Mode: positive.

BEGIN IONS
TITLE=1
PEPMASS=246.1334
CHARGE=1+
70.065 36
85.028 34
86.096 343 C5H12N+
87.032 140
88.039 58 C3H6NO2+
98.096 67 C6H12N+
99.044 45 C5H7O2+
108.044 36
114.055 39
128.107 31
131.058 253
132.102 40 C6H14NO2+
154.050 34
164.107 58 C10H14NO+ (loss of CH6O4)
182.117 239 C10H16NO2+ (loss of CH2O2 + H2O)
190.071 38
200.128 999 C10H18NO3+ (loss of CH2O2)
201.132 51
210.112 47 C11H16NO3+ (loss of 2 H2O)
218.139 123 C10H20NO4+ (loss of CO)
228.123 400 C11H18NO4+ (loss of H2O)
246.134 344 C11H20NO5+ (precursor)
END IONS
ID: The ion is C11H20NO5+. (p = 1.00). tR 0.4 min.

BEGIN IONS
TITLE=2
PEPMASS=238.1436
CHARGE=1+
75.034 40
84.081 63 C5H10N+
85.065 109 C5H9O+
87.044 96 C4H7O2+
89.042 41
97.929 35
98.060 101 C5H8NO+
100.112 50 C6H14N+
101.060 34 C5H9O2+
108.081 335 C7H10N+
109.077 33
123.044 42 C7H7O2+
136.076 228 C8H10NO+
140.068 46
165.054 83 C9H9O3+ (loss of C4H11N)
182.081 93 C9H12NO3+ (loss of C4H8)
187.839 42
192.088 80
192.138 238 C12H18NO+ (loss of CH2O2)
202.144 35
220.097 83
238.144 999 C13H20NO3+ (precursor)
END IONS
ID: C13H20NO3+; most likely C13H19NO3 as [M+H]+. No structure assigned. (p = 0.84). tR 0.5 min.

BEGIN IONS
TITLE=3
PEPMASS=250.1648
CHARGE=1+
72.081 36
100.112 79 C6H14N+
102.055 26
134.032 46
158.081 23
159.846 21
176.092 102 C7H14NO4+ (loss of C4H10O)
203.118 27
214.144 134 C11H20NO3+ (loss of 2 H2O)
232.119 38
232.154 999 C11H22NO4+ (loss of H2O)
233.157 61
250.166 107 C11H24NO5+ (precursor)
END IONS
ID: C11H24NO5+; most likely C11H23NO5 as [M+H]+. No structure assigned. (p = 0.97). tR 0.5 min.
Possible structures for C11H23NO5 [M+H]+ (probability): 3,4,5,6-tetrahydroxy-2-(pentylamino)hexanal, CCCCCNC(C=O)C(O)C(O)C(O)CO 0.09; CC(C)CCNCC1OC(O)(CO)C(O)C1O 0.04; CC(C)CCNC(C=O)C(O)C(O)C(O)CO (in silico) 0.03; not listed 0.84

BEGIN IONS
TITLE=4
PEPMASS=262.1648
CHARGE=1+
60.045 94 C2H6NO+
62.079 21
80.050 39 C5H6N+
84.081 57 C5H10N+
86.096 113 C5H12N+
91.866 22
95.086 20 C7H11+
112.076 23 C6H10NO+
140.106 21 C8H14NO+
148.060 23 C5H10NO4+
158.117 34 C8H16NO2+
162.127 52 C11H16N+
172.952 24
178.123 34 C11H16NO+ (loss of CH8O4)
208.133 88 C12H18NO2+ (loss of 3 H2O)
216.123 33 C10H18NO4+ (loss of C2H6O)
226.144 78 C12H20NO3+ (loss of 2 H2O)
244.154 120 C12H22NO4+ (loss of H2O)
262.165 999 C12H24NO5+ (precursor)
END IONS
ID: C12H24NO5+; most likely C12H23NO5 as [M+H]+. No structure assigned. (p = 0.94). tR 0.5 min.

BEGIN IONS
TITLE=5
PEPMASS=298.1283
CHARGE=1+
87.031 69
91.054 130 C7H7+
120.081 478 C8H10N+
130.065 141 C9H8N+
131.058 185
132.080 375 C9H10N+
134.096 73
144.081 119 C10H10N+
152.056 62
156.080 130 C11H10N+
162.092 106 C10H12NO+
166.086 139 C9H12NO2+
178.086 90 C10H12NO2+
198.091 138 C13H12NO+
216.101 235 C13H14NO2+ (loss of CH6O4)
234.113 999 C13H16NO3+ (loss of CH2O2 + H2O)
235.115 73
244.097 71 C14H14NO3+ (loss of 3 H2O)
252.124 78 C13H18NO4+ (loss of CH2O2)
262.108 791 C14H16NO4+ (loss of 2 H2O)
280.118 754 C14H18NO5+ (loss of H2O)
281.119 71
END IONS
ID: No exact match. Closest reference: a known compound, O=CC(NC(Cc1ccccc1)C(=O)O)C(O)C(O)C(O)CO ([M+H]+ 328.1391), shifted by -30.0106 (-CH2O). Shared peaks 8, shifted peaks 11. Formula C14H19NO6, [M+H]+. Treat the relationship as a lead only. tR 0.5 min.

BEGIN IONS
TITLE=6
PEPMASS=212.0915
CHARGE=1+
55.055 204 C4H7+
70.065 119 C4H8N+
83.049 90 C5H7O+
84.081 41 C5H10N+
84.960 75
85.029 75 C4H5O2+
86.096 37
87.044 157 C4H7O2+
97.028 59 C5H5O2+
98.984 41
101.060 380 C5H9O2+
108.044 39 C6H6NO+
112.039 668 C5H6NO2+
126.054 185 C6H8NO2+ (loss of C4H6O2)
152.071 234 C8H10NO2+ (loss of C2H4O2)
166.085 94 C9H12NO2+ (loss of CH2O2)
176.070 72 C10H10NO2+ (loss of 2 H2O)
188.924 120
193.095 41
193.930 167
194.081 537 C10H12NO3+ (loss of H2O)
212.091 999 C10H14NO4+ (precursor)
END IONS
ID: C10H14NO4+; most likely C10H13NO4 as [M+H]+. No structure assigned. (p = 0.75). tR 0.4 min.

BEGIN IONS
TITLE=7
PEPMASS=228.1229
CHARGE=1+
70.065 148 C4H8N+
72.081 203 C4H10N+
83.060 120
84.044 336 C4H6NO+
84.081 150 C5H10N+
86.097 225 C5H12N+
87.044 91 C4H7O2+
99.044 274 C5H7O2+
108.044 241 C6H6NO+
112.050 258
114.055 146 C5H8NO2+
116.071 181 C5H10NO2+
118.086 127 C5H12NO2+
126.055 167 C6H8NO2+
136.039 96
154.050 148 C7H8NO3+ (loss of C4H10O)
164.107 171 C10H14NO+ (loss of CH2O2 + H2O)
182.117 999 C10H16NO2+ (loss of CH2O2)
183.112 258
210.113 92 C11H16NO3+ (loss of H2O)
211.108 116
228.122 693 C11H18NO4+ (precursor)
END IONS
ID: The ion is C11H18NO4+. (p = 1.00). tR 0.4 min.

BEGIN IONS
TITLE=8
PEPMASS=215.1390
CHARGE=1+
55.055 48 C4H7+
70.065 205 C4H8N+ pyrrolinium (proline/pyrrolidine immonium)
72.081 502 C4H10N+ valine immonium
81.034 22
84.081 74 C5H10N+
86.096 78 C5H12N+
98.060 22
100.076 21
116.071 999 C5H10NO2+ from *N1CCCC1C(=O)O
126.091 20
156.138 41
197.165 25
215.139 190 C10H19N2O3+ (precursor)
END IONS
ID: [M+H]+ of Valylproline (C10H18N2O3); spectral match. CC(C)C(N)C(=O)N1CCCC1C(=O)O. tR 0.4 min.

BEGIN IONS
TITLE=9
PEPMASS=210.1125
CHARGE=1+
55.055 229 C4H7+
56.910 38
83.049 106 C5H7O+
84.081 59 C5H10N+
87.044 84 C4H7O2+
101.060 327 C5H9O2+
110.060 843 C6H8NO+
121.065 115 C8H9O+ (loss of C3H7NO2)
122.059 43 C7H8NO+ (loss of C4H8O2)
122.096 56 C8H12N+ (loss of C3H4O3)
146.060 43 C9H8NO+ (loss of C2H8O2)
150.055 84 C8H8NO2+ (loss of C3H8O)
152.071 62 C8H10NO2+ (loss of C3H6O)
164.107 71 C10H14NO+ (loss of CH2O2)
165.103 53
166.086 69 C9H12NO2+ (loss of C2H4O)
187.917 95
192.064 46
192.102 75 C11H14NO2+ (loss of H2O)
205.927 120
210.112 999 C11H16NO3+ (precursor)
END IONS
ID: The ion is C11H16NO3+. (p = 0.99). tR 0.5 min.
Possible structures for C11H15NO3 [M+H]+ (probability): 5-(4-methyl-2-oxo-1-pyridinyl)pentanoic acid, Cc1ccn(CCCCC(=O)O)c(=O)c1 0.06; 5-(3-methyl-2-oxo-1-pyridinyl)pentanoic acid, Cc1cccn(CCCCC(=O)O)c1=O 0.04; not listed 0.90

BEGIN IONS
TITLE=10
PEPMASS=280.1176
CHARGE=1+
85.029 58 C4H5O2+
87.032 139
91.054 216 C7H7+
103.054 51 C8H7+
108.044 59 C6H6NO+
120.081 653 C8H10N+
123.079 58
128.070 252 C6H10NO2+
130.065 143 C9H8N+
131.058 305
132.081 253 C9H10N+
144.081 130 C10H10N+
156.081 180 C11H10N+
166.086 85 C9H12NO2+
198.091 154 C13H12NO+ (loss of CH6O4)
216.102 155 C13H14NO2+ (loss of CH2O2 + H2O)
234.112 999 C13H16NO3+ (loss of CH2O2)
235.116 47
244.097 78 C14H14NO3+ (loss of 2 H2O)
252.122 64 C13H18NO4+ (loss of CO)
262.107 609 C14H16NO4+ (loss of H2O)
280.118 403 C14H18NO5+ (precursor)
END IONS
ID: The ion is C14H18NO5+. (p = 0.99). tR 0.5 min.

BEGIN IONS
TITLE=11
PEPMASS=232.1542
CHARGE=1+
55.055 43 C4H7+
72.081 103 C4H10N+
81.034 37 C5H5O+
84.081 54 C5H10N+
86.097 127 C5H12N+
87.044 42 C4H7O2+
98.060 35 C5H8NO+
100.076 38 C5H10NO+
100.112 149 C6H14N+
101.060 74 C5H9O2+
131.058 48
142.086 196 C7H12NO2+ (loss of C4H10O2)
150.092 45 C9H12NO+ (loss of C2H10O3)
160.097 402 C7H14NO3+ (loss of C4H8O)
168.102 74 C9H14NO2+ (loss of C2H8O2)
174.113 36 C8H16NO3+ (loss of C3H6O)
176.092 132 C7H14NO4+ (loss of C4H8)
186.112 222 C9H16NO3+ (loss of C2H6O)
196.097 92
214.108 143
214.144 134 C11H20NO3+ (loss of H2O)
232.155 999 C11H22NO4+ (precursor)
END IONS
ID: The ion is C11H22NO4+. (p = 0.99). tR 0.4 min.

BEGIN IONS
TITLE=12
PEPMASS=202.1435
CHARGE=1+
71.086 60 C5H11+
72.045 63 C3H6NO+
72.081 19 C4H10N+
84.081 96 C5H10N+
85.028 24 C4H5O2+
86.060 20 C4H8NO+
86.096 119 C5H12N+
100.112 51 C6H14N+
101.060 21 C5H9O2+
102.091 43 C5H12NO+
112.076 53 C6H10NO+ (loss of C4H10O2)
114.055 35 C5H8NO2+ (loss of C5H12O)
130.086 163 C6H12NO2+ (loss of C4H8O)
132.065 38 C5H10NO3+ (loss of C5H10)
142.086 27 C7H12NO2+ (loss of C3H8O)
142.123 45 C8H16NO+ (loss of C2H4O2)
146.081 248 C6H12NO3+ (loss of C4H8)
156.102 19 C8H14NO2+ (loss of C2H6O)
156.138 35 C9H18NO+ (loss of CH2O2)
178.970 46
184.133 99 C10H18NO2+ (loss of H2O)
202.144 999 C10H20NO3+ (precursor)
END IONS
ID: The ion is C10H20NO3+. (p = 0.99). tR 0.5 min.

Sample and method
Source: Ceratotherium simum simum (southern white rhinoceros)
Instrument: Q Exactive
Study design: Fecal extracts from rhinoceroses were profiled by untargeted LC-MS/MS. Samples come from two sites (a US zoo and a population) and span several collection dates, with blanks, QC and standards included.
Health: healthy
Sex: female
Material: feces
Method: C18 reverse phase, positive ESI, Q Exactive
Extract: methanol-water (1:1)
Setting: zoo
Latitude and longitude as deposited: 32.88 N, 117.23 W
Dataset: SD Zoo - Rhino fecal samples 2019
MassIVE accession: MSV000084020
